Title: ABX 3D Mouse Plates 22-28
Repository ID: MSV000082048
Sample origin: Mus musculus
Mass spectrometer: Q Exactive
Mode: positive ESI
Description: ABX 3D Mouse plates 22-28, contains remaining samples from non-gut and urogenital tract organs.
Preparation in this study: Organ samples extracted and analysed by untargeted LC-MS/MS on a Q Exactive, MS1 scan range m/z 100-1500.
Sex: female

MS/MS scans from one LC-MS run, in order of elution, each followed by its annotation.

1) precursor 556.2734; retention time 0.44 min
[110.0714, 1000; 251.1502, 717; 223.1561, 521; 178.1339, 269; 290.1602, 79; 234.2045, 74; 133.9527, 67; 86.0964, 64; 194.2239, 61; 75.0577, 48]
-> Ion formula C23H38N7O9+; adduct and structure open. Likely class: Polypeptides. (p = 0.99).
Peak assignments: 86.0964 = C5H12N+; 110.0714 = C5H8N3+; 178.1339 = C10H16N3+; 223.1561 = C11H19N4O+; 234.2045 = C8H24N7O+; 251.1502 = C12H19N4O2+

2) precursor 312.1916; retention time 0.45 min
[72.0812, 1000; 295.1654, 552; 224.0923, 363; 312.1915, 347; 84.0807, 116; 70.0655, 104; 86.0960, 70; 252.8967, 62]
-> Likely formula C15H25N3O4 ([M+H]+, ion C15H26N3O4+). (p = 0.78).
Peak assignments: 70.0655 = C4H8N+; 72.0812 = C4H10N+; 84.0807 = C5H10N+; 86.0960 = C5H12N+; 224.0923 = C11H14NO4+; 295.1654 = C15H23N2O4+; 312.1915 = C15H26N3O4+ (precursor)

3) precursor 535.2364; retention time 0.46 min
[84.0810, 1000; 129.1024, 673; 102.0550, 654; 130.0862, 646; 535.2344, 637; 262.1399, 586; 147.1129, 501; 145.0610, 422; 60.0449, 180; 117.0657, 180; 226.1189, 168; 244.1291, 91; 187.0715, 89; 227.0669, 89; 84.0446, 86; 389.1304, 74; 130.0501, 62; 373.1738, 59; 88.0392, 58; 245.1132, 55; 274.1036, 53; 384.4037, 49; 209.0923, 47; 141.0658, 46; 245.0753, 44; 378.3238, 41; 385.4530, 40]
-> Likely formula C20H34N6O11 ([M+H]+, ion C20H35N6O11+). Likely class: Polypeptides. (p = 0.99).
Possible structures for C20H34N6O11 [M+H]+ (probability): 16% NCCCCC(NC(=O)C(CC(=O)O)NC(=O)C(CCC(=O)O)NC(=O)CNC(=O)C(N)CO)C(=O)O (in silico); 84% other
Peak assignments: 60.0449 = C2H6NO+; 84.0446 = C4H6NO+; 84.0810 = C5H10N+; 88.0392 = C3H6NO2+; 102.0550 = C4H8NO2+; 117.0657 = C4H9N2O2+; 129.1024 = C6H13N2O+; 130.0501 = C5H8NO3+; 130.0862 = C6H12NO2+; 141.0658 = C6H9N2O2+; 145.0610 = C5H9N2O3+; 147.1129 = C6H15N2O2+; 187.0715 = C7H11N2O4+; 209.0923 = C10H13N2O3+; 226.1189 = C10H16N3O3+; 244.1291 = C10H18N3O4+; 245.1132 = C10H17N2O5+; 262.1399 = C10H20N3O5+; 274.1036 = C10H16N3O6+; 389.1304 = C14H21N4O9+; 535.2344 = C20H35N6O11+ (precursor)

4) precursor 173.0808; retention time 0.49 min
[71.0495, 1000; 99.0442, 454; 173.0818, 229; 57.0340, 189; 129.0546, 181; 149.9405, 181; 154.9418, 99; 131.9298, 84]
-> Ion formula C8H13O4+; adduct and structure open. (p = 0.99).
Possible structures for C8H14O5 [M+H-H2O]+ (probability): 22% 2,3-dihydroxypropyl 5-oxopentanoate, O=CCCCC(=O)OCC(O)CO; 3% 1,3-dihydroxypropan-2-yl 4-oxopentanoate, CC(=O)CCC(=O)OC(CO)CO; 75% other
Peak assignments: 57.0340 = C3H5O+; 71.0495 = C4H7O+; 99.0442 = C5H7O2+; 129.0546 = C6H9O3+; 173.0818 = C8H13O4+ (precursor)

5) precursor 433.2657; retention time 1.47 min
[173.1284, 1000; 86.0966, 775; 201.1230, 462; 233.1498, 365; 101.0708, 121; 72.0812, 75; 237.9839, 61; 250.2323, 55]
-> Likely formula C19H36N4O7 ([M+H]+, ion C19H37N4O7+). (p = 0.98).
Possible structures for C19H36N4O7 [M+H]+ (probability): 8% CC(C)CC(NC(=O)C(NC(=O)C(N)C(C)O)C(C)C)C(=O)NC(C(=O)O)C(C)O (in silico); 3% CCC(C)C(NC(=O)C(NC(=O)C(N)C(C)O)C(C)C)C(=O)NC(C(=O)O)C(C)O (in silico); 89% other
Peak assignments: 72.0812 = C4H10N+; 86.0966 = C5H12N+; 101.0708 = C4H9N2O+; 173.1284 = C8H17N2O2+; 201.1230 = C9H17N2O3+; 233.1498 = C10H21N2O4+

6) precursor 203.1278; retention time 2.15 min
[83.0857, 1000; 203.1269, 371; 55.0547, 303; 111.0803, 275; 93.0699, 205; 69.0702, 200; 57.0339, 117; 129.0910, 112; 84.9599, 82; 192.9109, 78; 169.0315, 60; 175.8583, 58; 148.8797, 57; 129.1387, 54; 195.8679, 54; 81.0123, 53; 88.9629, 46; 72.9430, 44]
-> Ion formula C10H19O4+; adduct and structure open. (p = 1.00).
Possible structures (probability): 11% O=C(CCCCCCO)OCC(O)CO as [M+H-H2O]+ (in silico); 4% 2,3-dihydroxypropyl hept-4-enoate, CCC=CCCC(=O)OCC(O)CO as [M+H]+; 85% other
Peak assignments: 55.0547 = C4H7+; 57.0339 = C3H5O+; 69.0702 = C5H9+; 83.0857 = C6H11+; 93.0699 = C7H9+; 111.0803 = C7H11O+; 129.0910 = C7H13O2+; 203.1269 = C10H19O4+ (precursor)

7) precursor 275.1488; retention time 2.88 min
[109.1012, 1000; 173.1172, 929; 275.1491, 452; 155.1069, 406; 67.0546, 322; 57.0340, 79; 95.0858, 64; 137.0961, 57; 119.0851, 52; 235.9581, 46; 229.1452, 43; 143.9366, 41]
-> Tentative composition C13H23O6+. (p = 0.88).
Peak assignments: 57.0340 = C3H5O+; 67.0546 = C5H7+; 95.0858 = C7H11+; 109.1012 = C8H13+; 119.0851 = C9H11+; 137.0961 = C9H13O+; 155.1069 = C9H15O2+; 173.1172 = C9H17O3+; 275.1491 = C13H23O6+ (precursor)

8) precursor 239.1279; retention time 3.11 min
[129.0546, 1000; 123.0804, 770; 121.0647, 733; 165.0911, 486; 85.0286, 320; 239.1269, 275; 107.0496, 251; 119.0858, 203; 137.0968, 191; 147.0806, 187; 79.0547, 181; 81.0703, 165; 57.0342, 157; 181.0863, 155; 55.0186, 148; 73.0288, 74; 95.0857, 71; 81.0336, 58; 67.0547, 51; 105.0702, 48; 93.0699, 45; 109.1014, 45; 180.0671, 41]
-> Ion formula C13H19O4+; adduct and structure open. (p = 0.99).
Peak assignments: 55.0186 = C3H3O+; 57.0342 = C3H5O+; 67.0547 = C5H7+; 73.0288 = C3H5O2+; 79.0547 = C6H7+; 81.0336 = C5H5O+; 81.0703 = C6H9+; 85.0286 = C4H5O2+; 93.0699 = C7H9+; 95.0857 = C7H11+; 105.0702 = C8H9+; 107.0496 = C7H7O+; 109.1014 = C8H13+; 119.0858 = C9H11+; 121.0647 = C8H9O+; 123.0804 = C8H11O+; 129.0546 = C6H9O3+; 137.0968 = C9H13O+; 147.0806 = C10H11O+; 165.0911 = C10H13O2+; 181.0863 = C10H13O3+; 239.1269 = C13H19O4+ (precursor)

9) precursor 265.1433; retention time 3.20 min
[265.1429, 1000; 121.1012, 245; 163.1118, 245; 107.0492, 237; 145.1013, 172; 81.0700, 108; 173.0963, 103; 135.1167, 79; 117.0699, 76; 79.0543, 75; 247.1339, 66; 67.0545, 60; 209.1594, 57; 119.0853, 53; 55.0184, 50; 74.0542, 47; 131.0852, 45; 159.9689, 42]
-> Ion formula C15H21O4+; adduct and structure open. (p = 0.99).
Peak assignments: 55.0184 = C3H3O+; 67.0545 = C5H7+; 79.0543 = C6H7+; 81.0700 = C6H9+; 107.0492 = C7H7O+; 117.0699 = C9H9+; 119.0853 = C9H11+; 121.1012 = C9H13+; 131.0852 = C10H11+; 135.1167 = C10H15+; 145.1013 = C11H13+; 163.1118 = C11H15O+; 173.0963 = C12H13O+; 247.1339 = C15H19O3+; 265.1429 = C15H21O4+ (precursor)

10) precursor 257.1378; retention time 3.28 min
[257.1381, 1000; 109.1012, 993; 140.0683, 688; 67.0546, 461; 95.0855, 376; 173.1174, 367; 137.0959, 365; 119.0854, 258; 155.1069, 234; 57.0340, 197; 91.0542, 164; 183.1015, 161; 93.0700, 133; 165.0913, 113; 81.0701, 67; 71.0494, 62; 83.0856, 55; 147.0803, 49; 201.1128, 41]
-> Ion formula C13H21O5+; adduct and structure open. (p = 0.90).
Peak assignments: 57.0340 = C3H5O+; 67.0546 = C5H7+; 71.0494 = C4H7O+; 81.0701 = C6H9+; 83.0856 = C6H11+; 91.0542 = C7H7+; 93.0700 = C7H9+; 95.0855 = C7H11+; 109.1012 = C8H13+; 119.0854 = C9H11+; 137.0959 = C9H13O+; 147.0803 = C10H11O+; 155.1069 = C9H15O2+; 165.0913 = C10H13O2+; 173.1174 = C9H17O3+; 183.1015 = C10H15O3+; 201.1128 = C10H17O4+; 257.1381 = C13H21O5+ (precursor)

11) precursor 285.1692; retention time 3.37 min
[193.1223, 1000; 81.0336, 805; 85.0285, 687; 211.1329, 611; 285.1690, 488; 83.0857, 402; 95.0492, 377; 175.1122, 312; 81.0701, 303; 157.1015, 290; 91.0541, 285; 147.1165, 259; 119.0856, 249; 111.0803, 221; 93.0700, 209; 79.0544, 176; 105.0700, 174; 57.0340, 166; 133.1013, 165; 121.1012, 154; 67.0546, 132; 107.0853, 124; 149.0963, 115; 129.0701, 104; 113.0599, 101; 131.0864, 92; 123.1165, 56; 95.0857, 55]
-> Ion formula C15H25O5+; adduct and structure open. Likely class: Fatty Acyls. (p = 1.00).
Peak assignments: 57.0340 = C3H5O+; 67.0546 = C5H7+; 79.0544 = C6H7+; 81.0336 = C5H5O+; 81.0701 = C6H9+; 83.0857 = C6H11+; 85.0285 = C4H5O2+; 91.0541 = C7H7+; 93.0700 = C7H9+; 95.0492 = C6H7O+; 95.0857 = C7H11+; 105.0700 = C8H9+; 107.0853 = C8H11+; 111.0803 = C7H11O+; 113.0599 = C6H9O2+; 119.0856 = C9H11+; 121.1012 = C9H13+; 123.1165 = C9H15+; 129.0701 = C10H9+; 131.0864 = C10H11+; 133.1013 = C10H13+; 147.1165 = C11H15+; 149.0963 = C10H13O+; 157.1015 = C12H13+; 175.1122 = C12H15O+; 193.1223 = C12H17O2+; 211.1329 = C12H19O3+; 285.1690 = C15H25O5+ (precursor)

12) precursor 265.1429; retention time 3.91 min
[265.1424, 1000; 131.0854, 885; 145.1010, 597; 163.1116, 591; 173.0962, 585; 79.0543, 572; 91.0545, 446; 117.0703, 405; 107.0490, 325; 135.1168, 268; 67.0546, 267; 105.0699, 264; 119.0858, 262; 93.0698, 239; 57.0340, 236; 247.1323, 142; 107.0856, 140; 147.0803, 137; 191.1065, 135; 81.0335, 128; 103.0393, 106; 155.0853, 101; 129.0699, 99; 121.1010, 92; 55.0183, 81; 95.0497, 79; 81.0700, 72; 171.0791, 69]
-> Ion formula C15H21O4+; adduct and structure open. (p = 0.98).
Peak assignments: 55.0183 = C3H3O+; 57.0340 = C3H5O+; 67.0546 = C5H7+; 79.0543 = C6H7+; 81.0335 = C5H5O+; 81.0700 = C6H9+; 91.0545 = C7H7+; 93.0698 = C7H9+; 95.0497 = C6H7O+; 103.0393 = C4H7O3+; 105.0699 = C8H9+; 107.0490 = C7H7O+; 107.0856 = C8H11+; 117.0703 = C9H9+; 119.0858 = C9H11+; 121.1010 = C9H13+; 129.0699 = C10H9+; 131.0854 = C10H11+; 135.1168 = C10H15+; 145.1010 = C11H13+; 147.0803 = C10H11O+; 155.0853 = C12H11+; 163.1116 = C11H15O+; 173.0962 = C12H13O+; 191.1065 = C12H15O2+; 247.1323 = C15H19O3+; 265.1424 = C15H21O4+ (precursor)

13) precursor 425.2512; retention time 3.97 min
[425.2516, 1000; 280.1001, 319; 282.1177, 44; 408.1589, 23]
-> No annotation.

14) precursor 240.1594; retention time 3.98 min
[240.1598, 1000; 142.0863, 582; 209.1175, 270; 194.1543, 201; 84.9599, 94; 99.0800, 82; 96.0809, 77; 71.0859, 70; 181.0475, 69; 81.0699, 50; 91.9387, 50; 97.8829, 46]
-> Ion formula C13H22NO3+; adduct and structure open. Likely class: Carboxylic acids and derivatives. (p = 1.00).
Peak assignments: 71.0859 = C5H11+; 81.0699 = C6H9+; 96.0809 = C6H10N+; 99.0800 = C6H11O+; 142.0863 = C7H12NO2+; 194.1543 = C12H20NO+; 209.1175 = C12H17O3+; 240.1598 = C13H22NO3+ (precursor)

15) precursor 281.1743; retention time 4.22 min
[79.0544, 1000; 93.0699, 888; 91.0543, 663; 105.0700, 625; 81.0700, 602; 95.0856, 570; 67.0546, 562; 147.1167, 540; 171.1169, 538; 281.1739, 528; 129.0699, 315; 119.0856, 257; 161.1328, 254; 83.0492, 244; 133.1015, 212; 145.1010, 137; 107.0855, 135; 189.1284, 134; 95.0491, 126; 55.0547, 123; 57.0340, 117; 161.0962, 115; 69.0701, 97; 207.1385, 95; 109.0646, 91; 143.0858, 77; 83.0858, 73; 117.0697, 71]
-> Ion formula C16H25O4+; adduct and structure open. (p = 1.00).
Peak assignments: 55.0547 = C4H7+; 57.0340 = C3H5O+; 67.0546 = C5H7+; 69.0701 = C5H9+; 79.0544 = C6H7+; 81.0700 = C6H9+; 83.0492 = C5H7O+; 83.0858 = C6H11+; 91.0543 = C7H7+; 93.0699 = C7H9+; 95.0491 = C6H7O+; 95.0856 = C7H11+; 105.0700 = C8H9+; 107.0855 = C8H11+; 109.0646 = C7H9O+; 117.0697 = C9H9+; 119.0856 = C9H11+; 129.0699 = C10H9+; 133.1015 = C10H13+; 143.0858 = C11H11+; 145.1010 = C11H13+; 147.1167 = C11H15+; 161.0962 = C11H13O+; 161.1328 = C12H17+; 171.1169 = C13H15+; 189.1284 = C13H17O+; 207.1385 = C13H19O2+; 281.1739 = C16H25O4+ (precursor)

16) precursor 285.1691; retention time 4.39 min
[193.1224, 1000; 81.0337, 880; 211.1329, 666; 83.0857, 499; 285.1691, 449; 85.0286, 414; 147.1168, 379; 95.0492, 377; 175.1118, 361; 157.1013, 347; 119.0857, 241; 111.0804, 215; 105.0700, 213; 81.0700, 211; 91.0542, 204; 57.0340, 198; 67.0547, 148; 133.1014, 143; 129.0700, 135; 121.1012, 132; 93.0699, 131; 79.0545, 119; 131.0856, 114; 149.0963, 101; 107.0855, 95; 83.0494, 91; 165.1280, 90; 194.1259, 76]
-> Ion formula C15H25O5+; adduct and structure open. Likely class: Fatty Acyls. (p = 1.00).
Peak assignments: 57.0340 = C3H5O+; 67.0547 = C5H7+; 79.0545 = C6H7+; 81.0337 = C5H5O+; 81.0700 = C6H9+; 83.0494 = C5H7O+; 83.0857 = C6H11+; 85.0286 = C4H5O2+; 91.0542 = C7H7+; 93.0699 = C7H9+; 95.0492 = C6H7O+; 105.0700 = C8H9+; 107.0855 = C8H11+; 111.0804 = C7H11O+; 119.0857 = C9H11+; 121.1012 = C9H13+; 129.0700 = C10H9+; 131.0856 = C10H11+; 133.1014 = C10H13+; 147.1168 = C11H15+; 149.0963 = C10H13O+; 157.1013 = C12H13+; 165.1280 = C11H17O+; 175.1118 = C12H15O+; 193.1224 = C12H17O2+; 211.1329 = C12H19O3+; 285.1691 = C15H25O5+ (precursor)

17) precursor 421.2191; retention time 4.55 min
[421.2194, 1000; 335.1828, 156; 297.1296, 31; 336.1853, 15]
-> Ion formula C21H34NaO7+; adduct and structure open. Likely class: Carboxylic acids and derivatives. (p = 0.94).
Peak assignments: 335.1828 = C17H28NaO5+; 421.2194 = C21H34NaO7+ (precursor)

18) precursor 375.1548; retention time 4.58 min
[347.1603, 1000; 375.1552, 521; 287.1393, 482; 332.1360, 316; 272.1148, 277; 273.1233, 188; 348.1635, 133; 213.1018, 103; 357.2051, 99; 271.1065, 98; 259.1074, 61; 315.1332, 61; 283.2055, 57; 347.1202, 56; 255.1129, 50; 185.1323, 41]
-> Likely formula C19H22N2O6 ([M+H]+, ion C19H23N2O6+). (p = 0.85).
Possible structures for C19H22N2O6 [M+H]+ (probability): 27% Cc1c(C=O)[nH]c(Cc2[nH]c(C=O)c(C)c2CCC(=O)O)c1CCC(=O)O; 4% COC(=O)CCc1c(C=O)[nH]c(C=C2NC(=O)C(CCC(=O)O)=C2C)c1C (in silico); 3% COC(=O)CCc1c(C=C2NC(=O)C(C)=C2CCC(=O)O)[nH]c(C=O)c1C (in silico); 66% other
Peak assignments: 185.1323 = C14H17+; 213.1018 = C13H13N2O+; 255.1129 = C15H15N2O2+; 259.1074 = C14H15N2O3+; 272.1148 = C15H16N2O3+•; 273.1233 = C15H17N2O3+; 287.1393 = C16H19N2O3+; 315.1332 = C17H19N2O4+; 332.1360 = C17H20N2O5+•; 347.1603 = C18H23N2O5+; 375.1552 = C19H23N2O6+ (precursor)

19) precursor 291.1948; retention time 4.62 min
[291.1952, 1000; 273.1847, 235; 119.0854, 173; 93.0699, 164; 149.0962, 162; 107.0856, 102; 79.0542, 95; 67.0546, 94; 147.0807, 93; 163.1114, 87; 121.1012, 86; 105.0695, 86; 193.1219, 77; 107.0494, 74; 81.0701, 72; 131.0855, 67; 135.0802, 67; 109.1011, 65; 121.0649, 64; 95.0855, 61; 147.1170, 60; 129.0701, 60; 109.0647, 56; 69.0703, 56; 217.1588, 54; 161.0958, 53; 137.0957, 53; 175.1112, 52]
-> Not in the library, but it fragments like FA 18:4 offset by +13.9793 = +O -H2. So [M+H]+ of C18H26O3. Treat the relationship as a lead only.
Peak assignments: 67.0546 = C5H7+; 69.0703 = C5H9+; 79.0542 = C6H7+; 81.0701 = C6H9+; 93.0699 = C7H9+; 95.0855 = C7H11+; 105.0695 = C8H9+; 107.0494 = C7H7O+; 107.0856 = C8H11+; 109.0647 = C7H9O+; 109.1011 = C8H13+; 119.0854 = C9H11+; 121.0649 = C8H9O+; 121.1012 = C9H13+; 129.0701 = C10H9+; 131.0855 = C10H11+; 135.0802 = C9H11O+; 137.0957 = C9H13O+; 147.0807 = C10H11O+; 147.1170 = C11H15+; 149.0962 = C10H13O+; 161.0958 = C11H13O+; 163.1114 = C11H15O+; 175.1112 = C12H15O+; 273.1847 = C18H25O2+; 291.1952 = C18H27O3+ (precursor)

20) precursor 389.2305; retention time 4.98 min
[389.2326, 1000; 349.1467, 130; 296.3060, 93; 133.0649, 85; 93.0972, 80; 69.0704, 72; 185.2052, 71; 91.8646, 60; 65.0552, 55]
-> No annotation.

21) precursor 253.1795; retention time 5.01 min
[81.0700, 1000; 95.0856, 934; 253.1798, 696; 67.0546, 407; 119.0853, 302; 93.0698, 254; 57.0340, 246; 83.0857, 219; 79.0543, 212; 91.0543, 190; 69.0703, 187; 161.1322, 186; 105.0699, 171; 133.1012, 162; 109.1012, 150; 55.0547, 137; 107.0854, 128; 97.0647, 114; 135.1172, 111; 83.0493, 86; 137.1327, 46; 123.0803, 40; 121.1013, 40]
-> Ion formula C15H25O3+; adduct and structure open. (p = 1.00).
Peak assignments: 55.0547 = C4H7+; 57.0340 = C3H5O+; 67.0546 = C5H7+; 69.0703 = C5H9+; 79.0543 = C6H7+; 81.0700 = C6H9+; 83.0493 = C5H7O+; 83.0857 = C6H11+; 91.0543 = C7H7+; 93.0698 = C7H9+; 95.0856 = C7H11+; 97.0647 = C6H9O+; 105.0699 = C8H9+; 107.0854 = C8H11+; 109.1012 = C8H13+; 119.0853 = C9H11+; 121.1013 = C9H13+; 123.0803 = C8H11O+; 133.1012 = C10H13+; 135.1172 = C10H15+; 137.1327 = C10H17+; 161.1322 = C12H17+; 253.1798 = C15H25O3+ (precursor)

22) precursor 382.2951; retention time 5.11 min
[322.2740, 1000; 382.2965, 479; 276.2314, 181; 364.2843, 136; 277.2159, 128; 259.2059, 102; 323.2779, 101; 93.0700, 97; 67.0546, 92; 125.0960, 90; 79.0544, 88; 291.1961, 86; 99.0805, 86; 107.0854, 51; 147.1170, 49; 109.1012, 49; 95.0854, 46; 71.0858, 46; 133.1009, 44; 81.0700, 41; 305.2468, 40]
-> Ion formula C22H40NO4+; adduct and structure open. (p = 0.99).
Peak assignments: 67.0546 = C5H7+; 71.0858 = C5H11+; 79.0544 = C6H7+; 81.0700 = C6H9+; 93.0700 = C7H9+; 95.0854 = C7H11+; 99.0805 = C6H11O+; 107.0854 = C8H11+; 109.1012 = C8H13+; 125.0960 = C8H13O+; 133.1009 = C10H13+; 147.1170 = C11H15+; 276.2314 = C18H30NO+; 277.2159 = C18H29O2+; 305.2468 = C20H33O2+; 322.2740 = C20H36NO2+; 364.2843 = C22H38NO3+; 382.2965 = C22H40NO4+ (precursor)
